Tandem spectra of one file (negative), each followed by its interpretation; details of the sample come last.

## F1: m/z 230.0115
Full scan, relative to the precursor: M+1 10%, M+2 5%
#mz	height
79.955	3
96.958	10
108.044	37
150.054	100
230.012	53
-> Ion C8H8NO5S-, likely [M-H]- of C8H9NO5S; structure open. Retention time: 1.0 min. Energy setting: 30.
Structure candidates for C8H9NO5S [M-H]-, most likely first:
10% (3-acetamidophenyl) hydrogen sulfate, CC(=O)Nc1cccc(OS(=O)(=O)O)c1
6% Captan SO3, O=C1N=C(OS(=O)(=O)O)C2CC=CCC12
5% NC(=O)Cc1cccc(OS(=O)(=O)O)c1 (in silico)
79% not listed
Fragment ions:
230.012 precursor
150.054 C8H8NO2- (loss of SO3)
108.044 C6H6NO- (loss of C2H2O4S)
96.958 HO4S- (loss of C8H7NO)

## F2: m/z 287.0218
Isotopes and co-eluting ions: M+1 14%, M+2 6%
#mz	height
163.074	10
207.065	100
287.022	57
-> Ion C11H11O7S-, likely [M-H]- of C11H12O7S; structure open. Retention time: 1.0 min. Energy setting: 30.
Structure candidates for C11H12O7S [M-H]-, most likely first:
22% O=C1CCC(Cc2ccc(OS(=O)(=O)O)c(O)c2)O1
12% O=C1CCC(Cc2ccc(O)c(OS(=O)(=O)O)c2)O1
66% not listed
Fragment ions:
287.022 precursor
207.065 C11H11O4- (loss of SO3)
163.074 C10H11O2- (loss of CO5S)

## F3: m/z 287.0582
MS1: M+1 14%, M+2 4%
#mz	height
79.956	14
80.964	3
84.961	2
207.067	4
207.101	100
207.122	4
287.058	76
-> Ion C12H15O6S-, likely [M-H]- of C12H16O6S; structure open. Retention time: 1.0 min. Energy setting: 30.
Structure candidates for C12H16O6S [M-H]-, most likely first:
9% 3-(5-propoxy-2-sulfophenyl)propanoic acid, CCCOc1ccc(S(=O)(=O)O)c(CCC(=O)O)c1
5% [(4R)-4-phenylmethoxyoxan-3-yl] hydrogen sulfate, O=S(=O)(O)OC1COCCC1OCc1ccccc1
86% not listed
Fragment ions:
287.058 precursor
207.101 C12H15O3- (loss of SO3)

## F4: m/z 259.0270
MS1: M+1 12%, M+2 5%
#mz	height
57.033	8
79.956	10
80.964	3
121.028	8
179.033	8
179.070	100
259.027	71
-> Ion C10H11O6S-, likely [M-H]- of C10H12O6S; structure open. Likely class: Organic sulfuric acids and derivatives. Retention time: 1.0 min. Energy setting: 30.
Structure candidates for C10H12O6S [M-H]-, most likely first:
13% CC(=O)CCc1ccc(O)c(OS(=O)(=O)O)c1 (in silico)
10% CC(=O)CCc1ccc(OS(=O)(=O)O)c(O)c1 (in silico)
77% not listed
Fragment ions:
259.027 precursor
179.070 C10H11O3- (loss of SO3)
179.033 C9H7O4- (loss of CH4O2S)
121.028 C7H5O2- (loss of C3H6O4S)
57.033 C3H5O-

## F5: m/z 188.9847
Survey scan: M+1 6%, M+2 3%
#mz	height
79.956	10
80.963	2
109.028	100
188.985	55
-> Ion C6H5O5S-, likely [M-H]- of C6H6O5S; structure open. Retention time: 1.0 min. Energy setting: 30.
Structure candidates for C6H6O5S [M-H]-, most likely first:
33% Pyrocatechol sulfate, O=S(=O)(O)Oc1ccccc1O
5% Quinol sulfate, O=S(=O)(O)Oc1ccc(O)cc1
62% not listed
Fragment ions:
188.985 precursor
109.028 C6H5O2- (loss of SO3)

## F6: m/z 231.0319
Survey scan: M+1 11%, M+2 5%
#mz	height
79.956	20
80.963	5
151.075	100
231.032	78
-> Ion C9H11O5S-, likely [M-H]- of C9H12O5S; structure open. Likely class: Organic sulfuric acids and derivatives. Retention time: 0.9 min. Energy setting: 30.
Fragment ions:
231.032 precursor
151.075 C9H11O2- (loss of SO3)
80.963 HO3S- (loss of C9H10O2)

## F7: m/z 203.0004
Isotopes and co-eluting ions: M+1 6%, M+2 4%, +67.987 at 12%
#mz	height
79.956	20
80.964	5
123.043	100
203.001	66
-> Ion C7H7O5S-, likely [M-H]- of C7H8O5S; structure open. Likely class: Organic sulfuric acids and derivatives. Retention time: 1.0 min. Energy setting: 30.
Fragment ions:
203.001 precursor
123.043 C7H7O2- (loss of SO3)
80.964 HO3S- (loss of C7H6O2)

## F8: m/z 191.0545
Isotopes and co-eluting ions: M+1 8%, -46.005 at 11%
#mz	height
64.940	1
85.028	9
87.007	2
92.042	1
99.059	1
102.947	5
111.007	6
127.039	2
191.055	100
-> Composition C7H11O6-; not identified further. Likely class: Organooxygen compounds. Retention time: 0.8 min. Energy setting: 30.
Fragment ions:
191.055 precursor
127.039 C6H7O3- (loss of CH2O2 + H2O)
111.007 C5H3O3- (loss of C2H8O3)
87.007 C3H3O3- (loss of C4H8O3)
85.028 C4H5O2- (loss of C3H6O4)

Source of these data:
Sample origin: Homo sapiens
Acquired on: Thermo Q Exactive Plus Orbitrap
Time: time point 17
Material: jejunum lumen supernatant
Method: HILIC, negative mode
Sample metadata: factor: Time point 17
Title: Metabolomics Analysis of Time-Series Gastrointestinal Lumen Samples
